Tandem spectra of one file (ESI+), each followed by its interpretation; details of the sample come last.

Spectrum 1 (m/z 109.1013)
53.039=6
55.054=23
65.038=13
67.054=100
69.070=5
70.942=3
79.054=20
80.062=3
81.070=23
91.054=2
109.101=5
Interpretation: The ion is C8H13+. Confidence 1.00. Eluted at 795 s.
Fragment ions: 53.039 C4H5+ | 55.054 C4H7+ | 65.038 C5H5+ | 67.054 C5H7+ | 69.070 C5H9+ | 79.054 C6H7+ | 81.070 C6H9+ | 109.101 C8H13+ precursor

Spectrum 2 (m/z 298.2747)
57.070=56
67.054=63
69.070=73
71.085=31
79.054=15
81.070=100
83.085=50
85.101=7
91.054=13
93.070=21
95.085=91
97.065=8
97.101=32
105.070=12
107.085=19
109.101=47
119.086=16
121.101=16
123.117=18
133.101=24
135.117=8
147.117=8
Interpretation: The ion is C18H36NO2+. Confidence 1.00. Eluted at 763 s.
Fragment ions: 57.070 C4H9+ | 67.054 C5H7+ | 69.070 C5H9+ | 71.085 C5H11+ | 79.054 C6H7+ | 81.070 C6H9+ | 83.085 C6H11+ | 85.101 C6H13+ | 91.054 C7H7+ | 93.070 C7H9+ | 95.085 C7H11+ | 97.065 C6H9O+ | 97.101 C7H13+ | 105.070 C8H9+ | 107.085 C8H11+ | 109.101 C8H13+ | 119.086 C9H11+ | 121.101 C9H13+ | 123.117 C9H15+ | 133.101 C10H13+ | 135.117 C10H15+ | 147.117 C11H15+

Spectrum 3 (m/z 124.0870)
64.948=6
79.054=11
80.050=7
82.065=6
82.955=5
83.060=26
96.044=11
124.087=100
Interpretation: The ion is C6H10N3+. Confidence 1.00. Eluted at 720 s.
Fragment ions: 80.050 C5H6N+ | 82.065 C5H8N+ | 83.060 C4H7N2+ | 124.087 C6H10N3+ precursor

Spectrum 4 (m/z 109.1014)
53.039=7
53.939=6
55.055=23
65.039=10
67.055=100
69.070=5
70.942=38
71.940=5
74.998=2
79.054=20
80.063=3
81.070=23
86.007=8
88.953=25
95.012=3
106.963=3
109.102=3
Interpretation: The ion is C8H13+. Confidence 1.00. Eluted at 697 s.
Fragment ions: 53.039 C4H5+ | 55.055 C4H7+ | 65.039 C5H5+ | 67.055 C5H7+ | 69.070 C5H9+ | 79.054 C6H7+ | 81.070 C6H9+ | 109.102 C8H13+ precursor

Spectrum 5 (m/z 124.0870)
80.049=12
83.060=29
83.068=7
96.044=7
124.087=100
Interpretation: The ion is C6H10N3+. Confidence 1.00. Eluted at 738 s.
Fragment ions: 80.049 C5H6N+ | 83.060 C4H7N2+ | 124.087 C6H10N3+ precursor

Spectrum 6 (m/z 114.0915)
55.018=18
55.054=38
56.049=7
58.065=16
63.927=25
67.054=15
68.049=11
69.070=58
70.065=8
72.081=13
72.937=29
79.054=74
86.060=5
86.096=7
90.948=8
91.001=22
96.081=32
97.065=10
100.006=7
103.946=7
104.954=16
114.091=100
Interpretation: The ion is C6H12NO+. Confidence 1.00. Eluted at 802 s.
Fragment ions: 55.018 C3H3O+ | 55.054 C4H7+ | 56.049 C3H6N+ | 58.065 C3H8N+ | 67.054 C5H7+ | 68.049 C4H6N+ | 69.070 C5H9+ | 70.065 C4H8N+ | 72.081 C4H10N+ | 79.054 C6H7+ | 86.060 C4H8NO+ | 86.096 C5H12N+ | 96.081 C6H10N+ | 97.065 C6H9O+ | 114.091 C6H12NO+ precursor

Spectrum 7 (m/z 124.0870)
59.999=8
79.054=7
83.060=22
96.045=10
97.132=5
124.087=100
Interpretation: The ion is C6H10N3+. Confidence 0.99. Eluted at 694 s.
Fragment ions: 83.060 C4H7N2+ | 124.087 C6H10N3+ precursor

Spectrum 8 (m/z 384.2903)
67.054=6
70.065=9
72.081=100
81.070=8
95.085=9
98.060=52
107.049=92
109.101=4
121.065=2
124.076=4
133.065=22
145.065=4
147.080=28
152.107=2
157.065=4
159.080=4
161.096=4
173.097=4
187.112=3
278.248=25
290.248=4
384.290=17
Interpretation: The ion is C25H38NO2+. Confidence 0.99. Eluted at 787 s.
Fragment ions: 67.054 C5H7+ | 70.065 C4H8N+ | 72.081 C4H10N+ | 81.070 C6H9+ | 95.085 C7H11+ | 98.060 C5H8NO+ | 107.049 C7H7O+ | 124.076 C7H10NO+ | 133.065 C9H9O+ | 147.080 C10H11O+ | 157.065 C11H9O+ | 173.097 C12H13O+ | 278.248 C18H32NO+ | 384.290 C25H38NO2+ precursor

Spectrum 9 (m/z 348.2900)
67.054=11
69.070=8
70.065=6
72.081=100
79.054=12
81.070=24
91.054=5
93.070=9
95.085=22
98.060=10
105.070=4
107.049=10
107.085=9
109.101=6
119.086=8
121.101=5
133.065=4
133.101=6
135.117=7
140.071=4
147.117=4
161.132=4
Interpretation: The ion is C22H38NO2+. Confidence 1.00. Eluted at 799 s.
Fragment ions: 67.054 C5H7+ | 69.070 C5H9+ | 70.065 C4H8N+ | 72.081 C4H10N+ | 79.054 C6H7+ | 81.070 C6H9+ | 91.054 C7H7+ | 93.070 C7H9+ | 95.085 C7H11+ | 98.060 C5H8NO+ | 105.070 C8H9+ | 107.049 C7H7O+ | 107.085 C8H11+ | 109.101 C8H13+ | 119.086 C9H11+ | 121.101 C9H13+ | 133.065 C9H9O+ | 133.101 C10H13+ | 135.117 C10H15+ | 140.071 C7H10NO2+

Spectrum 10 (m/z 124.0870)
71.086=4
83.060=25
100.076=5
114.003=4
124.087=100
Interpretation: The ion is C6H10N3+. Confidence 0.99. Eluted at 771 s.
Fragment ions: 83.060 C4H7N2+ | 124.087 C6H10N3+ precursor

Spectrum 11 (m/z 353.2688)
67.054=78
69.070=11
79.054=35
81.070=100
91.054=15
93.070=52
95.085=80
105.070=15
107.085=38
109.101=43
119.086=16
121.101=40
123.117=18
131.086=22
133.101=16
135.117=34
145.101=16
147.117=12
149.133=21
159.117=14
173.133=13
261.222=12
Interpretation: [M+H]+ of MG 18:3, C21H36O4. Confidence 0.93. Eluted at 695 s.
Fragment ions: 67.054 C5H7+ | 69.070 C5H9+ | 79.054 C6H7+ | 81.070 C6H9+ | 91.054 C7H7+ | 93.070 C7H9+ | 95.085 C7H11+ | 105.070 C8H9+ | 107.085 C8H11+ | 109.101 C8H13+ | 119.086 C9H11+ | 121.101 C9H13+ | 123.117 C9H15+ | 131.086 C10H11+ | 133.101 C10H13+ | 135.117 C10H15+ | 145.101 C11H13+ | 147.117 C11H15+ | 149.133 C11H17+ | 159.117 C12H15+ | 173.133 C13H17+ | 261.222 C18H29O+

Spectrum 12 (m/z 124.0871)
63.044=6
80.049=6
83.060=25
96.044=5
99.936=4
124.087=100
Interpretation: The ion is C6H10N3+. Confidence 0.99. Eluted at 764 s.
Fragment ions: 80.049 C5H6N+ | 83.060 C4H7N2+ | 124.087 C6H10N3+ precursor

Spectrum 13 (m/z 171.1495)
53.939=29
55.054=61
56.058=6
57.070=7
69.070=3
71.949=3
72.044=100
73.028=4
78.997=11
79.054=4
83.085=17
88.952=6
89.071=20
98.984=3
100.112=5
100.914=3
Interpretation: C9H19N2O+; most likely C9H18N2O as [M+H]+. No structure assigned. Confidence 0.95. Eluted at 724 s.
Candidates for C9H18N2O [M+H]+, with the chance of each: 3-Cyclohexyl-1,1-dimethylurea, CN(C)C(=O)NC1CCCCC1, p=19% | something else, p=81%
Fragment ions: 55.054 C4H7+ | 57.070 C4H9+ | 72.044 C3H6NO+ | 83.085 C6H11+ | 89.071 C3H9N2O+ | 100.112 C6H14N+

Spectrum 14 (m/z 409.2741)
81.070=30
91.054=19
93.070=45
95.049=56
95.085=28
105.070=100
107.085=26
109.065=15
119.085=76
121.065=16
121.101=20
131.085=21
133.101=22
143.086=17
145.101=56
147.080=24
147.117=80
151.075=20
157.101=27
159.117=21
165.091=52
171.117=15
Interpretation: C27H37O3+; most likely C27H36O3 as [M+H]+. No structure assigned. Class: Prenol lipids. Confidence 0.81. Eluted at 770 s.
Candidates for C27H36O3 [M+H]+, with the chance of each: Apo-10'-violaxanthal, CC(C=CC=O)=CC=CC=C(C)C=CC=C(C)C=CC12OC1(C)CC(O)CC2(C)C, p=23% | CC(C=CC=O)=CC=CC=C(C)C=CC=C(C)C1C=C2C(C)(C)CC(O)CC2(C)O1 (in silico), p=5% | CC(=O)CCCC(C)(C)C(=O)C=CC(C)=CC=CC(C)=CC=CC=C(C)C=CC=O, p=3% | something else, p=69%
Fragment ions: 81.070 C6H9+ | 91.054 C7H7+ | 93.070 C7H9+ | 95.049 C6H7O+ | 95.085 C7H11+ | 105.070 C8H9+ | 107.085 C8H11+ | 109.065 C7H9O+ | 119.085 C9H11+ | 121.065 C8H9O+ | 121.101 C9H13+ | 131.085 C10H11+ | 133.101 C10H13+ | 143.086 C11H11+ | 145.101 C11H13+ | 147.080 C10H11O+ | 147.117 C11H15+ | 151.075 C9H11O2+ | 157.101 C12H13+ | 159.117 C12H15+ | 165.091 C10H13O2+ | 171.117 C13H15+

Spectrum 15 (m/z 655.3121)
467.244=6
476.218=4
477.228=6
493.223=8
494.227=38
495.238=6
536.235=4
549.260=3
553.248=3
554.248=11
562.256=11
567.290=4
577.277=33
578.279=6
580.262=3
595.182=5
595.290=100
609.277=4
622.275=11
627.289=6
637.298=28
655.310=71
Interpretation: Best formula C35H41F3N4O5 as [M+H]+; not identified further. Eluted at 705 s.
Fragment ions: 477.228 C27H30FN4O3+ | 493.223 C27H30FN4O4+ | 562.256 C34H35F3NO3+ | 622.275 C34H37F3N4O4+• | 637.298 C35H40F3N4O4+ | 655.310 C35H42F3N4O5+ precursor

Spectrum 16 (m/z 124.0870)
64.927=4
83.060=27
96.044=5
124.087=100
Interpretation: The ion is C6H10N3+. Confidence 0.99. Eluted at 791 s.
Fragment ions: 83.060 C4H7N2+ | 124.087 C6H10N3+ precursor

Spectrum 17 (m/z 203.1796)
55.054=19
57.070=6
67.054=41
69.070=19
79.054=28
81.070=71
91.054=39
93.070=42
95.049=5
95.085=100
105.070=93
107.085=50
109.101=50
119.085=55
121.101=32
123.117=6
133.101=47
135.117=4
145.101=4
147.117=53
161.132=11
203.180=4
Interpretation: The ion is C15H23+. Confidence 1.00. Eluted at 718 s.
Fragment ions: 55.054 C4H7+ | 57.070 C4H9+ | 67.054 C5H7+ | 69.070 C5H9+ | 79.054 C6H7+ | 81.070 C6H9+ | 91.054 C7H7+ | 93.070 C7H9+ | 95.085 C7H11+ | 105.070 C8H9+ | 107.085 C8H11+ | 109.101 C8H13+ | 119.085 C9H11+ | 121.101 C9H13+ | 123.117 C9H15+ | 133.101 C10H13+ | 135.117 C10H15+ | 147.117 C11H15+ | 161.132 C12H17+ | 203.180 C15H23+ precursor

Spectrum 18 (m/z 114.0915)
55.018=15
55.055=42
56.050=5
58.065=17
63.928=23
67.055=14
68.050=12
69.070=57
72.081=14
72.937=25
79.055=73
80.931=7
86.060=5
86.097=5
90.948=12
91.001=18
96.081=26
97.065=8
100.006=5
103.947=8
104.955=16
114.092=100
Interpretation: The ion is C6H12NO+. Confidence 1.00. Eluted at 797 s.
Fragment ions: 55.018 C3H3O+ | 55.055 C4H7+ | 56.050 C3H6N+ | 58.065 C3H8N+ | 67.055 C5H7+ | 68.050 C4H6N+ | 69.070 C5H9+ | 72.081 C4H10N+ | 79.055 C6H7+ | 86.060 C4H8NO+ | 86.097 C5H12N+ | 96.081 C6H10N+ | 97.065 C6H9O+ | 114.092 C6H12NO+ precursor

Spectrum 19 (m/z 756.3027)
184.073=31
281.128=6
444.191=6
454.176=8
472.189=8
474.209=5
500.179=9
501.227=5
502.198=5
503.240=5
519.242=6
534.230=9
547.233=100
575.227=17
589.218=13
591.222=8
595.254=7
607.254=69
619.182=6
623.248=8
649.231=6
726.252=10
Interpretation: Unknown. Eluted at 688 s.

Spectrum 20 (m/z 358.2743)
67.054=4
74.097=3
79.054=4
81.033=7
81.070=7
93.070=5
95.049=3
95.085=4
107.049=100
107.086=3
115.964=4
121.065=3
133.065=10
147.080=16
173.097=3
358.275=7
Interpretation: Tentative composition C23H36NO2+. Confidence 0.81. Eluted at 735 s.
Fragment ions: 67.054 C5H7+ | 81.033 C5H5O+ | 81.070 C6H9+ | 93.070 C7H9+ | 107.049 C7H7O+ | 133.065 C9H9O+ | 147.080 C10H11O+ | 358.275 C23H36NO2+ precursor

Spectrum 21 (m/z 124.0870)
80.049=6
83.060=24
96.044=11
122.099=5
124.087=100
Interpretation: The ion is C6H10N3+. Confidence 1.00. Eluted at 747 s.
Fragment ions: 80.049 C5H6N+ | 83.060 C4H7N2+ | 124.087 C6H10N3+ precursor

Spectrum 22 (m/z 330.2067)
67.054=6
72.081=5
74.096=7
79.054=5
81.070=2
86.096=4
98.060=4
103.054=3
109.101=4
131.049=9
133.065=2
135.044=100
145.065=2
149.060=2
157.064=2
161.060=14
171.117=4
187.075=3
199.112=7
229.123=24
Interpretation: The ion is C20H28NO3+. Class: Benzodioxoles. Confidence 1.00. Eluted at 679 s.
Fragment ions: 67.054 C5H7+ | 72.081 C4H10N+ | 74.096 C4H12N+ | 79.054 C6H7+ | 86.096 C5H12N+ | 131.049 C9H7O+ | 135.044 C8H7O2+ | 161.060 C10H9O2+ | 171.117 C13H15+ | 199.112 C14H15O+ | 229.123 C15H17O2+

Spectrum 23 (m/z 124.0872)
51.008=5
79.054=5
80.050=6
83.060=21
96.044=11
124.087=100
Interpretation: The ion is C6H10N3+. Confidence 0.99. Eluted at 741 s.
Fragment ions: 80.050 C5H6N+ | 83.060 C4H7N2+ | 124.087 C6H10N3+ precursor

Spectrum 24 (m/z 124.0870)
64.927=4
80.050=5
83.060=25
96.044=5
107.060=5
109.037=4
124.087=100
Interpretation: The ion is C6H10N3+. Confidence 1.00. Eluted at 779 s.
Fragment ions: 80.050 C5H6N+ | 83.060 C4H7N2+ | 107.060 C6H7N2+ | 124.087 C6H10N3+ precursor

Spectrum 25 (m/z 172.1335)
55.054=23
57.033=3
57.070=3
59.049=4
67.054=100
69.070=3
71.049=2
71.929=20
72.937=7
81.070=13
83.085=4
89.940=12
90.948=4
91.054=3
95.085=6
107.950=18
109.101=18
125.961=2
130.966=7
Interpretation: The ion is C9H18NO2+. Confidence 0.99. Eluted at 695 s.
Fragment ions: 55.054 C4H7+ | 67.054 C5H7+ | 81.070 C6H9+ | 95.085 C7H11+ | 109.101 C8H13+

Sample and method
Organism or sample type: Piper
Acquired on: Orbitrap ID-X
Preparation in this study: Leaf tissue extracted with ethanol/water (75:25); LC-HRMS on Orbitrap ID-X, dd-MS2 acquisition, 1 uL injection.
Material: leaf
Method: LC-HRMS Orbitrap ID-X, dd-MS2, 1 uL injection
Extract: ethanol/water 75:25
Title: Piper Plants LC-HRMS Screening
